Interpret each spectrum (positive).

{"Title": "F1", "Pepmass": 223.1175, "Z": "1+", "mz_array": [87.0446,89.0602,91.0547,92.0580,103.0394,103.0757,117.0548,130.0863,131.0339,131.0901,133.0858,163.0964,191.0786,191.1181,205.0970,205.1344], "intensity_array": [8,6,7,7,9,19,100,2,1,1,1,4,1,1,2,2], "annotation": ["C4H7O2+ loss of C5H12O4","C4H9O2+ loss of C5H10O4","C7H7+ loss of C2H12O6","","C4H7O3+ loss of C5H12O3","C5H11O2+ loss of C4H8O4","C5H9O3+ loss of C4H10O3","","","","","","","","",""]}
Assignment: C9H19O6+; most likely C9H18O6 as [M+H]+. No structure assigned. Class: Carboxylic acids and derivatives. (p = 0.98). Elutes at 173 s.
Chance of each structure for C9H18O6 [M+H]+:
  methyl 2-[2-[2-(2-hydroxyethoxy)ethoxy]ethoxy]acetate, COC(=O)COCCOCCOCCO (0.22)
  2-[2-(2-hydroxyethoxy)ethoxy]ethyl 2-methoxyacetate, COCC(=O)OCCOCCOCCO (0.12)
  not listed (0.66)

{"Title": "F2", "Pepmass": 209.1382, "Z": "1+", "mz_array": [89.0602,91.0547,92.0580,103.0758,121.0861,133.0860,147.1015,149.1073,165.1129,177.0996,191.1179,192.1013], "intensity_array": [59,2,2,100,2,21,6,1,2,1,2,1], "annotation": ["C4H9O2+ loss of C5H12O3","","","C5H11O2+ loss of C4H10O3","","C6H13O3+ loss of C3H8O2","C7H15O3+ loss of C2H6O2","","","","",""]}
Assignment: Composition C9H21O5+; not identified further. Class: Organooxygen compounds. (p = 1.00). Elutes at 174 s.

{"Title": "F3", "Pepmass": 264.1803, "Z": "1+", "mz_array": [84.0814,86.0971,87.0446,101.0601,102.0918,111.0443,120.1020,126.0551,126.0916,127.0728,128.0708,136.0620,141.0659,145.0863,162.0916,176.1065,178.0865,190.0855,190.1219,204.1029,204.1384,206.1173,214.0876,214.1237,218.1161,220.1311,232.0972,232.1142,232.1353,246.1147,246.1256,246.1499,246.1709,247.1096,247.1460,264.1818], "intensity_array": [6,3,5,2,55,1,1,2,1,2,2,3,1,2,1,1,1,1,2,2,1,1,3,3,2,2,1,2,2,4,3,8,2,1,1,100], "annotation": ["C5H10N+ loss of C7H16O5","C5H12N+ loss of C7H14O5","C4H7O2+ loss of C8H19NO3","","C5H12NO+ loss of C7H14O4","","","","","","C6H10NO2+ loss of C6H16O3","","","","","","","","","","","","","","","","","","","","","","","","","C12H26NO5+ (precursor)"]}
Assignment: Composition C12H26NO5+; not identified further. (p = 0.91). Elutes at 179 s.

{"Title": "F4", "Pepmass": 208.1330, "Z": "1+", "mz_array": [80.0500,84.9602,88.0762,91.0547,94.0656,97.0653,100.1125,102.9706,115.0755,116.0708,116.1072,120.0809,120.9811,121.0889,124.0395,125.9864,134.0603,134.0964,135.1042,138.0549,143.9967,148.0758,148.1120,152.0702,162.0909,162.1277,166.0853,176.0703,176.1069,180.1009,190.0848,190.0977,190.1213,191.0819,194.0268,208.1329], "intensity_array": [2,9,1,31,2,1,2,2,1,6,2,1,1,1,1,2,1,5,1,3,3,2,7,1,2,2,1,1,15,1,4,1,6,1,1,100], "annotation": ["C5H6N+ loss of C7H12O2","","","C7H7+ loss of C5H11NO2","C6H8N+ loss of C6H10O2","","C6H14N+ loss of C6H4O2","","C6H11O2+ loss of C6H7N","C5H10NO2+ loss of C7H8","C6H14NO+ loss of C6H4O","","","","","","","C9H12N+ loss of C3H6O2","","C7H8NO2+ loss of C5H10","","C9H10NO+ loss of C3H8O","C10H14N+ loss of C2H4O2","","C10H12NO+ loss of C2H6O","C11H16N+ loss of CH2O2","","","C11H14NO+ loss of CH4O","","","","","","","C12H18NO2+ (precursor)"]}
Assignment: Composition C12H18NO2+; not identified further. (p = 1.00). Elutes at 187 s.

{"Title": "F5", "Pepmass": 279.0861, "Z": "1+", "mz_array": [85.0290,111.0443,113.0599,121.0650,123.0443,123.0805,139.0752,143.0704,145.0647,149.0597,151.0390,163.0752,165.0547,167.0702,169.0496,173.0596,177.0543,179.0337,181.0857,189.1030,191.0701,193.0495,195.0651,201.1027,205.0832,209.0801,215.0694,219.0651,221.0443,223.0956,233.0802,237.0750,247.1082,261.0756,261.1227,279.0862], "intensity_array": [2,57,2,2,2,1,4,2,1,8,4,9,3,3,3,2,3,3,3,2,25,8,5,3,1,1,2,77,36,2,8,2,4,26,6,100], "annotation": ["","C6H7O2+ loss of C8H8O4","","","","","C8H11O2+ loss of C6H4O4","","","C9H9O2+ loss of C5H6O4","C8H7O3+ loss of C6H8O3","C10H11O2+ loss of C4H4O4","","C9H11O3+ loss of C5H4O3","","","C10H9O3+ loss of C4H6O3","","C10H13O3+ loss of C4H2O3","","C11H11O3+ loss of C3H4O3","C10H9O4+ loss of C4H6O2","C10H11O4+ loss of C4H4O2","","","","","C12H11O4+ loss of C2H4O2","C11H9O5+ loss of C3H6O","","C13H13O4+ loss of CH2O2","","","C14H13O5+ loss of H2O","","C14H15O6+ (precursor)"]}
Assignment: Composition C14H15O6+; not identified further. (p = 1.00). Elutes at 187 s.

{"Title": "F6", "Pepmass": 382.2069, "Z": "1+", "mz_array": [82.0655,84.0813,86.0608,88.0762,100.0761,101.0603,102.0554,102.0918,116.0709,117.0548,128.0709,139.0730,142.0863,144.1020,146.0813,160.0967,160.1330,176.0923,176.1278,204.1230,234.1332,248.1489,260.1488,262.1287,278.1596,288.1430,306.1548,319.1201,320.1719,322.1860,336.2027,347.1120,364.1410,364.1943,365.1225,382.2065], "intensity_array": [3,4,3,7,7,4,8,2,47,9,10,4,8,3,4,12,3,3,2,25,3,7,5,7,4,4,8,2,5,12,3,4,5,7,6,100], "annotation": ["C5H8N+","C5H10N+","C4H8NO+","C4H10NO+","C5H10NO+","C5H9O2+","C4H8NO2+","C5H12NO+","C5H10NO2+","C5H9O3+","C6H10NO2+","","C7H12NO2+","C7H14NO2+","C6H12NO3+","C7H14NO3+","C8H18NO2+","C7H14NO4+","C8H18NO3+","C9H18NO4+ loss of C7H14O5","C10H20NO5+ loss of C6H12O4","C11H22NO5+ loss of C5H10O4","C12H22NO5+ loss of C4H10O4","C11H20NO6+ loss of C5H12O3","C12H24NO6+ loss of C4H8O3","","C13H24NO7+ loss of C3H8O2","","","C14H28NO7+ loss of C2H4O2","C15H30NO7+ loss of CH2O2","","","","","C16H32NO9+ (precursor)"]}
Assignment: C16H32NO9+; most likely C16H31NO9 as [M+H]+. No structure assigned. (p = 0.73). Elutes at 191 s.

{"Title": "F7", "Pepmass": 185.1284, "Z": "1+", "mz_array": [83.0861,84.9602,86.0969,89.0715,98.0969,125.0599,125.0963,126.0915,129.1023,140.1070,168.1018,185.1288], "intensity_array": [23,3,2,1,1,2,2,100,3,3,6,29], "annotation": ["C6H11+ loss of C3H6N2O2","","","","","","","C7H12NO+ loss of C2H5NO","","","C9H14NO2+ loss of NH3","C9H17N2O2+ (precursor)"]}
Assignment: Composition C9H17N2O2+; not identified further. (p = 0.94). Elutes at 192 s.

{"Title": "F8", "Pepmass": 185.1649, "Z": "1+", "mz_array": [79.0549,83.0497,83.0861,84.9602,85.0654,86.0970,89.0715,97.0653,98.0969,107.0858,111.0443,125.0600,125.0964,126.0914,129.1023,140.1069,153.0546,167.0699,167.1064,168.1018,185.1647], "intensity_array": [1,1,23,4,1,2,1,1,1,1,1,3,3,99,3,2,1,1,1,5,100], "annotation": ["","","C6H11+ loss of C4H10N2O","","","","","","","","","","","C7H12NO+ loss of C3H9N","","","","","","","C10H21N2O+ (precursor)"]}
Assignment: Composition C10H21N2O+; not identified further. (p = 0.99). Elutes at 193 s.

{"Title": "F9", "Pepmass": 396.1864, "Z": "1+", "mz_array": [82.0657,84.0813,86.0605,100.0761,102.0554,102.0917,117.0548,126.0914,128.0707,130.0863,144.1018,146.0811,160.0970,172.0969,174.1124,190.1073,204.1230,216.1230,218.1023,218.1363,234.1334,262.1284,278.1597,306.1548,322.1861,350.1807,396.1853], "intensity_array": [4,3,2,28,2,9,68,1,52,3,1,4,2,3,13,50,1,6,61,13,90,94,3,4,5,100,89], "annotation": ["","","","C5H10NO+","","C5H12NO+","C5H9O3+","","C6H10NO2+","","","C6H12NO3+","","","C8H16NO3+","C8H16NO4+","","C10H18NO4+ loss of C6H12O6","C9H16NO5+ loss of C7H14O5","","C10H20NO5+ loss of C6H10O5","C11H20NO6+ loss of C5H10O4","","C13H24NO7+ loss of C3H6O3","C14H28NO7+ loss of C2H2O3","C15H28NO8+ loss of CH2O2","C16H30NO10+ (precursor)"]}
Assignment: Composition C16H30NO10+; not identified further. Class: Carboxylic acids and derivatives. (p = 0.99). Elutes at 194 s.

{"Title": "F10", "Pepmass": 165.0883, "Z": "1+", "mz_array": [79.0547,81.0704,82.0406,84.0561,91.0547,93.0702,94.0405,95.0495,95.0862,97.0515,98.0717,103.0756,105.0703,107.0858,109.0513,109.0650,109.0763,109.1015,111.0670,119.0858,120.0811,123.0668,123.0806,124.0621,127.0154,136.0619,137.0598,137.0706,137.0962,138.0549,138.0774,139.0729,147.0804,147.0918,148.0620,165.0885], "intensity_array": [1,1,3,2,1,1,2,1,1,1,10,1,2,1,2,1,1,1,4,3,1,5,3,2,1,7,1,1,3,1,7,1,3,5,1,100], "annotation": ["","","C3H4N3+ loss of C3H5N3","C3H6N3+ loss of C3H3N3","","","C4H4N3+ loss of C2H5N3","","","","C4H8N3+ loss of C2HN3","","","","C4H5N4+ loss of C2H4N2","","","","C4H7N4+ loss of C2H2N2","","","C5H7N4+ loss of CH2N2","","","","C5H6N5+ loss of CH3N","","","","","C5H8N5+ loss of HCN","","","","C6H6N5+ loss of NH3","C6H9N6+ (precursor)"]}
Assignment: Composition C6H9N6+; not identified further. (p = 0.99). Elutes at 194 s.

{"Title": "F11", "Pepmass": 259.1512, "Z": "1+", "mz_array": [151.0725,165.0881,195.0987,197.1142,227.1247], "intensity_array": [22,100,48,1,13], "annotation": ["","C6H9N6+ loss of C3H10O3","C7H11N6O+ loss of C2H8O2","","C8H15N6O2+ loss of CH4O"]}
Assignment: C9H19N6O3+; most likely C9H18N6O3 as [M+H]+. No structure assigned. Class: Triazines. (p = 0.97). Elutes at 194 s.
Chance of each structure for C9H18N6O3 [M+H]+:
  COCNc1nc(NCOC)nc(NCOC)n1 (0.45)
  COCNc1nc(N)nc(N(COC)COC)n1 (0.24)
  not listed (0.31)

{"Title": "F12", "Pepmass": 267.1437, "Z": "1+", "mz_array": [75.0447,87.0446,89.0602,97.0653,103.0394,103.0758,113.0600,115.0757,117.0549,121.0859,124.0758,131.0703,133.0860,147.1017,151.0743,161.0809,161.0959,189.1043,207.1145,217.0979,221.1316,222.1115,235.1077,235.1450,239.1389,249.1254,249.1632,250.1057], "intensity_array": [3,4,20,2,5,7,2,3,100,1,1,2,15,2,1,3,1,1,1,1,1,2,3,1,1,5,1,1], "annotation": ["","C4H7O2+ loss of C7H16O5","C4H9O2+ loss of C7H14O5","","C4H7O3+ loss of C7H16O4","C5H11O2+ loss of C6H12O5","","","C5H9O3+ loss of C6H14O4","","","","C6H13O3+ loss of C5H10O4","","","","","","","","","","","","","","",""]}
Assignment: C11H23O7+; most likely C11H22O7 as [M+H]+. No structure assigned. Class: Carboxylic acids and derivatives. (p = 0.98). Elutes at 199 s.
Chance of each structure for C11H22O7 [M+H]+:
  COC(=O)COCCOCCOCCOCCO (0.37)
  not listed (0.63)

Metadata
Source given for the study: environmental samples
Acquired on: Q Exactive
Preparation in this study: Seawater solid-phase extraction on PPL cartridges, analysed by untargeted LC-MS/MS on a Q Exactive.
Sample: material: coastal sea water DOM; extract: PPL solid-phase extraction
Project: Coastla Survey from Algoa Bay South Africa
Accession: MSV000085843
